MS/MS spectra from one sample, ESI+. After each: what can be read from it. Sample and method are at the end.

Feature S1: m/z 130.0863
Vs (above 50% of base peak) at m/z 130.0851 [C6H12NO2+ precursor].
S (15-50%) at m/z 84.0814 [C5H10N+].
M (4-15%) at m/z 85.0053 86.0066 88.9541.
-> Ion C6H12NO2+, likely [M+H]+ of C6H11NO2; structure open. Likely class: Carboxylic acids and derivatives. (p = 0.97). Retention time: 275 s.

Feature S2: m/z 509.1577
Vs (above 50% of base peak) at m/z 251.0687 [C14H12NaO3+] 281.0792 [C15H14NaO4+].
S (15-50%) at m/z 265.0849 282.0847 299.0909.
M (4-15%) at m/z 252.0729 266.0893 267.0994 [C15H16NaO3+] 269.0799 280.1289 283.0867 300.0949.
W (below 4%) at m/z 401.1094.
-> Ion C29H26NaO7+, likely [M+Na]+ of C29H26O7; structure open. (p = 0.91). Retention time: 325 s.

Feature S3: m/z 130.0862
Vs (above 50% of base peak) at m/z 84.0803 [C5H10N+] 130.0876 [C6H12NO2+ precursor].
M (4-15%) at m/z 85.0637 86.0961 [C5H12N+] 90.9010 104.0086.
W (below 4%) at m/z 98.9735 122.0203.
-> Composition C6H12NO2+; not identified further. (p = 1.00). Retention time: 445 s.
Structure candidates for C6H13NO3 [M+H-H2O]+, most likely first: 2-amino-6-hydroxyhexanoic acid, NC(CCCCO)C(=O)O: 13%; other: 87%

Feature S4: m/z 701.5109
Vs (above 50% of base peak) at m/z 575.5054 [C37H67O4+].
S (15-50%) at m/z 576.5056.
M (4-15%) at m/z 95.0863 [C7H11+] 98.9847 [H4O4P+] 144.0621 147.1177 [C11H15+] 167.0405 175.1493 183.0438 [C12H7O2+] 184.8878 239.2380 [C16H31O+] 323.1106 329.1547 439.2311 573.4985 [C34H70O4P+] 577.5112 588.5432 642.1426 663.0096 699.3659 699.4348 699.4899 699.5421 699.6154.
W (below 4%) at m/z 137.1314 138.1343 184.9792 551.5071.
-> Ion C39H74O8P+, likely [M+H]+ of C39H73O8P; structure open. (p = 0.93). Retention time: 776 s.
Structure candidates for C39H73O8P [M+H]+, most likely first: 1-palmitoyl-2-linoleoyl-glycero-3-phosphoethanol, CCCCCC=CCC=CCCCCCCCC(=O)OC(COC(=O)CCCCCCCCCCCCCCC)COP(=O)(O)OCC: 21%; CCCCC=CCC=CCCCCCCCC(=O)OC(COC(=O)CCCCCCCCCCCCCCCC)COP(=O)(O)OCC: 4%; CCCCCCC=CCC=CCCCCCCCC(=O)OC(COC(=O)CCCCCCCCCCCCCC)COP(=O)(O)OCC: 4%; CCCCCC=CCC=CCCCCCCCC(=O)OC(COC(=O)C(C)CCCCCCCCCCCCC)COP(=O)(O)OCC: 3%; CCCCCCCC=CCCCCCCCC(=O)OCC(COP(=O)(O)OCC)OC(=O)CCCCCCCC=CCCCCCCC: 3%; other: 65%

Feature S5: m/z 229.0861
Vs (above 50% of base peak) at m/z 229.0856 [C14H13O3+ precursor].
M (4-15%) at m/z 175.0385 [C10H7O3+] 213.0549 [C13H9O3+] 214.0614 [C13H10O3+•].
W (below 4%) at m/z 119.0478 131.0491 [C9H7O+] 141.0699 [C11H9+] 145.0659 [C10H9O+] 155.0896 158.0725 [C11H10O+•] 159.0437 [C10H7O2+] 165.0681 168.0572 169.0622 173.0617 173.0960 [C12H13O+] 176.0445 185.0585 185.0977 186.0665 187.0394 [C11H7O3+] 197.0586 200.0476 201.0553 [C12H9O3+] 201.0905 [C13H13O2+] 211.0766 [C14H11O2+] 212.0753 215.0648.
-> Ion C14H13O3+, likely [M+H]+ of C14H12O3; structure open. (p = 0.93). Retention time: 783 s.
Structure candidates for C14H12O3 [M+H]+, most likely first: Seselin, CC1(C)C=Cc2c(ccc3ccc(=O)oc23)O1: 19%; Xanthyletin, CC1(C)C=Cc2cc3ccc(=O)oc3cc2O1: 11%; other: 70%

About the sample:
Sample origin: Citrus sinensis
Mass spectrometer: maXis 4G
Preparation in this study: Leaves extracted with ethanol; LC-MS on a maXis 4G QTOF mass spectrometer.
Material: leaf
Method: maXis 4G LC-MS
Extract: ethanol
Dataset: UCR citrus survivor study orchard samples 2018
